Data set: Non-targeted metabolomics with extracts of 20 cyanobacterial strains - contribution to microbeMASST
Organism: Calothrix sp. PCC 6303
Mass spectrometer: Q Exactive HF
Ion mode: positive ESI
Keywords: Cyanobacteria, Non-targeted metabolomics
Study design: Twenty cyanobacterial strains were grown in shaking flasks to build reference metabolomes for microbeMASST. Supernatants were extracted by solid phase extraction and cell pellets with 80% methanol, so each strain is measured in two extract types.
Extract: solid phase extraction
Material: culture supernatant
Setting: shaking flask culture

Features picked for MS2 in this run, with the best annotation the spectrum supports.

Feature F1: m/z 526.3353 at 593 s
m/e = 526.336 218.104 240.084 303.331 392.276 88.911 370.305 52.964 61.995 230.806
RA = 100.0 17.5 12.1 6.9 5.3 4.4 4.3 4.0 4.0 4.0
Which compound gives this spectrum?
Not annotated.

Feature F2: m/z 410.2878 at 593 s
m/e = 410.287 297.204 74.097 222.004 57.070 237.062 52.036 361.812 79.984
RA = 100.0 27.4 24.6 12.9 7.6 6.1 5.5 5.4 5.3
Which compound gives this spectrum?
The ion is C21H41NNaO5+. Class: Carboxylic acids and derivatives. This ion alone may not settle the call. Estimated probability 0.97.
Peak formulas, by exact mass: 410.287: precursor | 297.204: C15H30NaO4+ (loss of C6H11NO) | 74.097: C4H12N+ | 57.070: C4H9+

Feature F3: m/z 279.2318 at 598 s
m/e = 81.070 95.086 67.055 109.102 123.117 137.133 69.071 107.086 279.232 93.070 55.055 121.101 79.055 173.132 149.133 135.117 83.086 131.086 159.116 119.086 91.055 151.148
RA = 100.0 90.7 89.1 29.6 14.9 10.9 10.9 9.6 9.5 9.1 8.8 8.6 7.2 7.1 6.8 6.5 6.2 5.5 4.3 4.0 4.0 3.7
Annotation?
The ion is C18H31O2+. Estimated probability 1.00.
Peak formulas, by exact mass: 279.232: precursor | 149.133: C11H17+ (loss of C7H14O2) | 137.133: C10H17+ (loss of C8H14O2) | 135.117: C10H15+ (loss of C8H16O2) | 131.086: C10H11+ (loss of C8H20O2) | 123.117: C9H15+ (loss of C9H16O2) | 121.101: C9H13+ (loss of C9H18O2) | 119.086: C9H11+ (loss of C9H20O2) | 109.102: C8H13+ (loss of C10H18O2) | 107.086: C8H11+ (loss of C10H20O2) | 95.086: C7H11+ (loss of C11H20O2) | 93.070: C7H9+ (loss of C11H22O2) | 83.086: C6H11+ (loss of C12H20O2) | 81.070: C6H9+ (loss of C12H22O2) | 79.055: C6H7+ | 69.071: C5H9+ | 67.055: C5H7+ | 55.055: C4H7+

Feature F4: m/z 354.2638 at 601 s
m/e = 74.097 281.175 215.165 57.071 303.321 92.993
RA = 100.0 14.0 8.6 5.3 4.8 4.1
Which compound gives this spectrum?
The ion is C20H36NO4+. Estimated probability 0.99.
Peak formulas, by exact mass: 281.175: C16H25O4+ (loss of C4H11N) | 215.165: C12H23O3+ (loss of C8H13NO) | 74.097: C4H12N+ | 57.071: C4H9+

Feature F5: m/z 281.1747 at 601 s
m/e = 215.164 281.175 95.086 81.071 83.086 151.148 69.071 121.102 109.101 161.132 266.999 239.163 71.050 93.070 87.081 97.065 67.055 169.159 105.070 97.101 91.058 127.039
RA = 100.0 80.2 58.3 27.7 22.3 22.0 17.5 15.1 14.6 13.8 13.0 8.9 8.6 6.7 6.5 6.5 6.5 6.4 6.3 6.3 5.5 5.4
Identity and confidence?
The ion is C16H25O4+. Estimated probability 0.94.
Peak formulas, by exact mass: 281.175: precursor | 215.164: C12H23O3+ (loss of C4H2O) | 169.159: C11H21O+ (loss of C5H4O3) | 161.132: C12H17+ (loss of C4H8O4) | 151.148: C11H19+ (loss of C5H6O4) | 127.039: C6H7O3+ (loss of C10H18O) | 121.102: C9H13+ (loss of C7H12O4) | 109.101: C8H13+ (loss of C8H12O4) | 105.070: C8H9+ (loss of C8H16O4) | 97.101: C7H13+ (loss of C9H12O4) | 97.065: C6H9O+ (loss of C10H16O3) | 95.086: C7H11+ (loss of C9H14O4) | 93.070: C7H9+ (loss of C9H16O4) | 87.081: C5H11O+ (loss of C11H14O3) | 83.086: C6H11+ (loss of C10H14O4) | 81.071: C6H9+ | 71.050: C4H7O+ | 69.071: C5H9+ | 67.055: C5H7+

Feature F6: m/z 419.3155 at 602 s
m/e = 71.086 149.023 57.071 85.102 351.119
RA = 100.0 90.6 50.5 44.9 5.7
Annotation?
Unassigned.

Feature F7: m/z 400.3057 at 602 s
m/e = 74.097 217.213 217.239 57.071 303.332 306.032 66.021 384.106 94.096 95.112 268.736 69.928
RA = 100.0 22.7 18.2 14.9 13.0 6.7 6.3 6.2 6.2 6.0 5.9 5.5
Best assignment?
The ion is C22H42NO5+. This ion alone may not settle the call. Estimated probability 0.95.
Peak formulas, by exact mass: 74.097: C4H12N+ | 57.071: C4H9+

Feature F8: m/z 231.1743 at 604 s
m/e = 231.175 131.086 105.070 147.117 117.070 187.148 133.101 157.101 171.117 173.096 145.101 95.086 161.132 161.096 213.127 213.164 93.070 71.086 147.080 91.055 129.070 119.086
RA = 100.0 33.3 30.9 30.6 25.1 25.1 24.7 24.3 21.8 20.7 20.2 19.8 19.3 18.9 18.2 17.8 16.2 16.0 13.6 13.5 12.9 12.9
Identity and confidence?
The ion is C16H23O+. Estimated probability 1.00.
Peak formulas, by exact mass: 231.175: precursor | 213.164: C16H21+ (loss of H2O) | 187.148: C14H19+ (loss of C2H4O) | 173.096: C12H13O+ (loss of C4H10) | 171.117: C13H15+ (loss of C3H8O) | 161.132: C12H17+ (loss of C4H6O) | 161.096: C11H13O+ (loss of C5H10) | 157.101: C12H13+ (loss of C4H10O) | 147.117: C11H15+ (loss of C5H8O) | 147.080: C10H11O+ (loss of C6H12) | 145.101: C11H13+ (loss of C5H10O) | 133.101: C10H13+ (loss of C6H10O) | 131.086: C10H11+ (loss of C6H12O) | 129.070: C10H9+ (loss of C6H14O) | 119.086: C9H11+ (loss of C7H12O) | 117.070: C9H9+ (loss of C7H14O) | 105.070: C8H9+ (loss of C8H14O) | 95.086: C7H11+ (loss of C9H12O) | 93.070: C7H9+ (loss of C9H14O) | 91.055: C7H7+ (loss of C9H16O) | 71.086: C5H11+ (loss of C11H12O)
